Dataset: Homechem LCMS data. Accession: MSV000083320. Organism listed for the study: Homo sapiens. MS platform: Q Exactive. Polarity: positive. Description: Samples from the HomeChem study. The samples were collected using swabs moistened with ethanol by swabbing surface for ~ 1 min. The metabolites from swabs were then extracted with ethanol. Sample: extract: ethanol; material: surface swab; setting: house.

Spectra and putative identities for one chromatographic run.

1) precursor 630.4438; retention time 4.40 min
75.0443 25 C3H7O2+
83.0492 3
95.0492 3
97.0648 31 C6H9O+
99.0803 12 C6H11O+
107.0855 3
113.0597 15 C6H9O2+
115.0753 100 C6H11O2+
117.0909 14 C6H13O2+
131.0704 16 C6H11O3+
133.0856 9 C6H13O3+
173.1171 23 C9H17O3+
175.1326 5 C9H19O3+
189.1120 4 C9H17O4+
191.1272 6 C9H19O4+
231.1592 5 C12H23O4+
247.1541 3
Best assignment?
C30H64NO12+; most likely C30H60O12 as [M+NH4]+. No structure assigned.

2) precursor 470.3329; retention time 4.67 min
87.0441 100 C4H7O2+
99.0442 11 C5H7O2+
99.0802 8 C6H11O+
101.0596 9 C5H9O2+
101.0962 6 C6H13O+
107.0852 8 C8H11+
115.0753 8 C6H11O2+
117.0909 94 C6H13O2+
121.1012 8 C9H13+
163.1111 7 C11H15O+
175.1329 41 C9H19O3+
191.1058 6 C12H15O2+
209.1177 9 C12H17O3+
233.1750 15 C12H25O4+
267.1594 7
417.2620 11
435.2763 12
453.3055 10 C22H45O9+
Best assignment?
C22H48NO9+; most likely C22H44O9 as [M+NH4]+. No structure assigned.

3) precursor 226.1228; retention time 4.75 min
91.0542 100 C7H7+
148.0757 7 C9H10NO+
181.1011 11 C14H13+
226.1228 12 precursor
Annotation?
Ion formula C15H16NO+; adduct and structure open.

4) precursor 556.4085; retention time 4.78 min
79.0544 6 C6H7+
81.0701 6 C6H9+
95.0493 6 C6H7O+
95.0854 7 C7H11+
97.0648 21 C6H9O+
99.0439 7 C5H7O2+
99.0804 10 C6H11O+
107.0853 15 C8H11+
115.0753 85 C6H11O2+
117.0911 100 C6H13O2+
123.0803 7 C8H11O+
125.0962 11 C8H13O+
151.1121 7 C10H15O+
155.1072 8 C9H15O2+
175.1118 6 C12H15O+
175.1326 40 C9H19O3+
233.1751 13 C12H25O4+
556.4076 7 precursor
Annotation?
C27H58NO10+; most likely C27H54O10 as [M+NH4]+. No structure assigned.

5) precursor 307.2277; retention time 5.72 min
79.0545 11 C6H7+
81.0700 21 C6H9+
91.0544 9 C7H7+
93.0701 15 C7H9+
95.0492 10 C6H7O+
95.0856 24 C7H11+
97.0647 10 C6H9O+
99.0806 12 C6H11O+
105.0701 11 C8H9+
107.0857 14 C8H11+
109.0649 30 C7H9O+
109.1013 9 C8H13+
151.1123 10 C10H15O+
163.1120 10 C11H15O+
165.1275 100 C11H17O+
261.2213 10
289.2166 21
307.2271 75 precursor
Identity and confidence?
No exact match. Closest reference: FA 18:3;O ([M+H-H2O]+ 277.2162), shifted by +30.0106 (+CH2O). (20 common, 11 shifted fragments) That gives C19H31O3+. The scaffold is a hypothesis.

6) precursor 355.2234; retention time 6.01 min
81.0701 6 C6H9+
83.0857 30 C6H11+
95.0854 12 C7H11+
98.9843 45 H4O4P+
101.0962 43 C6H13O+
107.0860 6 C8H11+
109.1014 44 C8H13+
119.0858 9 C9H11+
121.1012 8 C9H13+
124.9999 10 C2H6O4P+
125.0956 6 C8H13O+
127.1119 10 C8H15O+
143.0106 24 C2H8O5P+
157.1010 6 C12H13+
199.0730 100 C6H16O5P+
255.1360 24 C10H24O5P+
291.1938 7
299.1616 11 C12H28O6P+
Identity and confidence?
C16H36O6P+; most likely C16H35O6P as [M+H]+. No structure assigned. Likely class: Organic phosphoric acids and derivatives.
Chance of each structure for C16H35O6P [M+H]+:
CCCCOCCOP(=O)(OCCCC)OCCOCCCC (in silico), p=0.22
none of these, p=0.78

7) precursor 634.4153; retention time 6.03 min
87.0441 45 C4H7O2+
89.0597 29 C4H9O2+
103.0389 100 C4H7O3+
121.0648 21 C8H9O+
131.0701 12 C6H11O3+
133.0858 20 C6H13O3+
135.0805 5 C9H11O+
147.0648 9 C6H11O4+
147.0804 10 C10H11O+
149.0961 6 C10H13O+
165.0909 14 C10H13O2+
175.0966 10 C8H15O4+
193.1222 7 C12H17O2+
233.1899 24 C16H25O+
277.2160 31 C18H29O2+
321.2423 6 C20H33O3+
617.3940 5
634.4183 17 precursor
What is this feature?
C32H60NO11+; most likely C32H56O11 as [M+NH4]+. No structure assigned. Likely class: Benzene and substituted derivatives.
Chance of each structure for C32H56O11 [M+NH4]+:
CC(C)(C)CC(C)(C)c1ccc(OCCOCCOCCOCCOCCOCCOCCOCCOCC(=O)O)cc1 (in silico), p=0.09
CCCCCCCCc1ccccc1OCCOCCOCCOCCOCCOCCOCCOCCOCC(=O)O, p=0.06
CCCCCCCCc1ccc(OCCOCCOCCOCCOCCOCCOCCOCCOCC(=O)O)cc1, p=0.03
none of these, p=0.82

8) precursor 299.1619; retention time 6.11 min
83.0857 28 C6H11+
98.9841 23 H4O4P+
101.0960 49 C6H13O+
124.9995 9
143.0105 15 C2H8O5P+
199.0729 100 C6H16O5P+
299.1621 44 precursor
Annotation?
Tentative: Bis(2-butoxyethyl) hydrogen phosphate (C12H27O6P, [M+H]+), CCCCOCCOP(=O)(O)OCCOCCCC, or a close isomer.

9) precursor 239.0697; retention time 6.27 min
79.0543 8
81.0337 25 C5H5O+
83.0489 6
83.0856 16
89.0598 6
91.0542 100 C7H7+
93.0702 7
95.0490 19
95.0856 6
105.0699 7
107.0856 5
109.0651 5
111.0804 8
133.1011 5
147.1168 10
157.1007 6
175.1119 9
193.1217 20
Identity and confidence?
Ion formula C15H11O3+; adduct and structure open.

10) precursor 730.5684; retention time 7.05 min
101.0642 4
101.0960 10 C6H13O+
102.9094 4
106.8870 4
115.1118 64 C7H15O+
117.0910 41 C6H13O2+
139.1448 4
159.8530 4
173.1536 100 C10H21O2+
175.1328 8 C9H19O3+
202.1359 4
231.1951 10 C13H27O3+
233.1749 4 C12H25O4+
377.8412 5
447.3545 6
461.6523 5
551.9821 4
Identity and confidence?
C37H80NO12+; most likely C37H76O12 as [M+NH4]+. No structure assigned.
Chance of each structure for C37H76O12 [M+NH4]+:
CCCCOCC(C)OCC(C)OCC(C)OCC(C)OCC(C)OCC(C)OCC(C)OCC(C)OCC(C)OCC(C)OCC(C)O, p=0.38
CCCCOC(C)COC(C)COC(C)COC(C)COC(C)COC(C)COC(C)COC(C)COC(C)COC(C)COC(C)CO, p=0.13
CCCCOCCCOCCCOCCCOCCCOCCCOCCCOCCCOCCCOCCCOCCCOCCCO, p=0.03
none of these, p=0.46
